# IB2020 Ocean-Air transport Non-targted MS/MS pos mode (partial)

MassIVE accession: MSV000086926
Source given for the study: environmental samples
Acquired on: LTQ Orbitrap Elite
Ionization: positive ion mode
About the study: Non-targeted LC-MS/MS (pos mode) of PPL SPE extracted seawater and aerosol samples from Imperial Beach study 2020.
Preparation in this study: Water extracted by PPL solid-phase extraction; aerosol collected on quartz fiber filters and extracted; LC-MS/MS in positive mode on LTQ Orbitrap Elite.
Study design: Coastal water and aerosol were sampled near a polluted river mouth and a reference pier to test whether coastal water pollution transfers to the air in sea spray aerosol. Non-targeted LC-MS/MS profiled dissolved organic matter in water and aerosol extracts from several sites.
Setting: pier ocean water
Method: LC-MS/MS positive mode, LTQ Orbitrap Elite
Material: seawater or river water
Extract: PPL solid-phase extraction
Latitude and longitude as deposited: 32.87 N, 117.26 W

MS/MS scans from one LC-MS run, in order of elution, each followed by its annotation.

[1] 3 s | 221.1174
52.0255 ... 1, 99.0230 ... 1, 119.0852 ... 2 "C9H11+", 121.0642 ... 2, 133.1004 ... 3 "C10H13+", 135.0804 ... 3 "C9H11O+", 137.0597 ... 4 "C8H9O2+", 147.0804 ... 4 "C10H11O+", 151.0755 ... 2 "C9H11O2+", 153.0901 ... 2 "C9H13O2+", 161.0591 ... 3 "C10H9O2+", 161.0960 ... 4 "C11H13O+", 165.0540 ... 40 "C9H9O3+", 175.0748 ... 5 "C11H11O2+", 175.1112 ... 5 "C12H15O+", 175.1480 ... 3, 179.0695 ... 2 "C10H11O3+", 179.1061 ... 32 "C11H15O2+", 187.2001 ... 2, 193.0863 ... 4, 193.1219 ... 4 "C12H17O2+", 193.1586 ... 3, 203.0706 ... 6, 203.1052 ... 8 "C13H15O2+", 203.1427 ... 3, 210.0106 ... 2, 221.1159 ... 100 "precursor"
-> Composition C13H17O3+; not identified further.

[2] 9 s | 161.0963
71.8851 ... 1, 80.0211 ... 1, 95.0229 ... 1, 105.0694 ... 4 "C8H9+", 107.1269 ... 1, 119.0858 ... 2 "C9H11+", 119.1265 ... 1, 133.0641 ... 4 "C9H9O+", 133.1007 ... 7 "C10H13+", 140.0347 ... 1, 143.0852 ... 1 "C11H11+", 161.0955 ... 100 "precursor"
-> Composition C11H13O+; not identified further. Possibly formed in the source.

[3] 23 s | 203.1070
51.9327 ... 1, 57.9819 ... 1, 59.9519 ... 2, 61.0052 ... 1, 67.9774 ... 1, 68.8930 ... 1, 80.0280 ... 2, 86.8716 ... 1, 95.0546 ... 1, 128.8681 ... 2, 147.0800 ... 3 "C10H11O+", 157.1003 ... 5 "C12H13+", 159.0797 ... 3 "C11H11O+", 161.0954 ... 23 "C11H13O+", 175.0381 ... 3, 175.0739 ... 8 "C11H11O2+", 175.1109 ... 11 "C12H15O+", 185.0584 ... 2, 194.1880 ... 2, 203.1057 ... 100 "precursor"
-> Composition C13H15O2+; not identified further.

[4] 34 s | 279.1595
69.9024 ... 15, 70.0850 ... 15, 80.1081 ... 17, 113.8897 ... 16, 144.0629 ... 19, 145.1024 ... 17, 151.0746 ... 25 "C9H11O2+", 153.1699 ... 15, 175.0743 ... 15 "C11H11O2+", 177.0911 ... 40 "C11H13O2+", 181.0851 ... 17 "C10H13O3+", 187.0747 ... 27, 191.1056 ... 19 "C12H15O2+", 205.0859 ... 44 "C12H13O3+", 205.1220 ... 50 "C13H17O2+", 219.1006 ... 73 "C13H15O3+", 219.1372 ... 17 "C14H19O2+", 233.1157 ... 82 "C14H17O3+", 233.1534 ... 43 "C15H21O2+", 243.1015 ... 28, 261.1116 ... 48, 261.1481 ... 56 "C16H21O3+", 269.0458 ... 19, 279.1606 ... 100 "precursor"
-> Composition C16H23O4+; not identified further.

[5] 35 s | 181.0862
52.9722 ... 6, 66.0343 ... 8, 75.9948 ... 7, 102.8697 ... 8, 129.8626 ... 8, 135.0804 ... 9 "C9H11O+", 139.0754 ... 13 "C8H11O2+", 157.9810 ... 8, 163.0748 ... 17 "C10H11O2+", 181.0852 ... 100 "precursor"
-> Composition C10H13O3+; not identified further.
Candidates for C10H12O3 [M+H]+, with the chance of each: 10% 2',5'-Dimethoxyacetophenone, COc1ccc(OC)c(C(C)=O)c1 | 5% 1-(2-hydroxy-6-methoxy-4-methylphenyl)ethan-1-one, COc1cc(C)cc(O)c1C(C)=O | 4% COc1cc(C)c(C(C)=O)c(O)c1 | 81% not listed

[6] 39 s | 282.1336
74.0232 ... 1 "C2H4NO2+", 111.0800 ... 1, 149.0957 ... 3 "C10H13O+", 151.0751 ... 4 "C9H11O2+", 160.0753 ... 1 "C10H10NO+", 163.1105 ... 1, 172.0601 ... 1, 176.1064 ... 1, 178.0858 ... 4 "C10H12NO2+", 191.1062 ... 4 "C12H15O2+", 194.1170 ... 3 "C11H16NO2+", 206.0810 ... 1, 209.1170 ... 1 "C12H17O3+", 218.1171 ... 1 "C13H16NO2+", 222.1117 ... 2 "C12H16NO3+", 224.0912 ... 10 "C11H14NO4+", 236.1276 ... 23 "C13H18NO3+", 240.1224 ... 4 "C12H18NO4+", 264.0843 ... 1, 264.1200 ... 2, 264.1459 ... 1, 282.1325 ... 100 "precursor"
-> Likely formula C14H19NO5 ([M+H]+, ion C14H20NO5+). Class: Carboxylic acids and derivatives.
Candidates for C14H19NO5 [M+H]+, with the chance of each: 22% CC(=O)C=CC=C(C)C1CNC(C(=O)O)C1CC(=O)O (in silico) | 78% not listed

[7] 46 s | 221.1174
51.0041 ... 1, 107.0849 ... 1, 129.0539 ... 1, 133.0644 ... 2 "C9H9O+", 133.1007 ... 2 "C10H13+", 135.1167 ... 1, 137.0591 ... 3 "C8H9O2+", 137.0955 ... 1, 141.9391 ... 1, 147.0803 ... 3 "C10H11O+", 147.1161 ... 2 "C11H15+", 159.0805 ... 1, 161.0597 ... 3 "C10H9O2+", 161.0956 ... 6 "C11H13O+", 161.1320 ... 2, 163.0747 ... 1, 163.1114 ... 1, 165.0541 ... 34 "C9H9O3+", 165.0907 ... 2 "C10H13O2+", 169.9718 ... 1, 175.0749 ... 2 "C11H11O2+", 175.0867 ... 2, 175.1116 ... 8 "C12H15O+", 175.1480 ... 2, 177.0902 ... 1, 179.0698 ... 1, 179.1061 ... 30 "C11H15O2+", 189.0552 ... 1, 193.0860 ... 2 "C11H13O3+", 193.1210 ... 4 "C12H17O2+", 193.1586 ... 1, 203.0692 ... 4, 203.1057 ... 10 "C13H15O2+", 203.1438 ... 2, 215.0490 ... 1, 221.1154 ... 100 "precursor"
-> Composition C13H17O3+; not identified further.

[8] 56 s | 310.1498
74.0596 ... 11 "C3H8NO+", 98.0597 ... 2, 103.0385 ... 25 "C4H7O3+", 110.0594 ... 1, 116.0701 ... 3, 130.0857 ... 22 "C6H12NO2+", 144.0649 ... 24 "C6H10NO3+", 148.0962 ... 64 "C6H14NO3+", 155.0811 ... 2, 158.0805 ... 100 "C7H12NO3+", 167.8935 ... 1, 186.0753 ... 2, 190.1064 ... 3, 207.0761 ... 2, 213.1234 ... 2, 218.1014 ... 96 "C9H16NO5+", 246.0749 ... 2, 246.1121 ... 1, 249.1209 ... 1, 250.0701 ... 1, 251.0647 ... 4, 251.1029 ... 1, 264.0866 ... 3, 265.0822 ... 1, 274.0691 ... 2, 279.1076 ... 2, 292.0811 ... 4, 292.1038 ... 1, 292.1235 ... 5, 292.1576 ... 2, 293.0787 ... 1, 293.1129 ... 3
-> Likely formula C12H23NO8 ([M+H]+, ion C12H24NO8+).
Candidates for C12H23NO8 [M+H]+, with the chance of each: 7% COC1OC(CC2(CO)NCC(O)C2O)C(O)C(O)C1O | 5% COC1OC(CN2CC(O)C(O)C2CO)C(O)C(O)C1O | 88% not listed
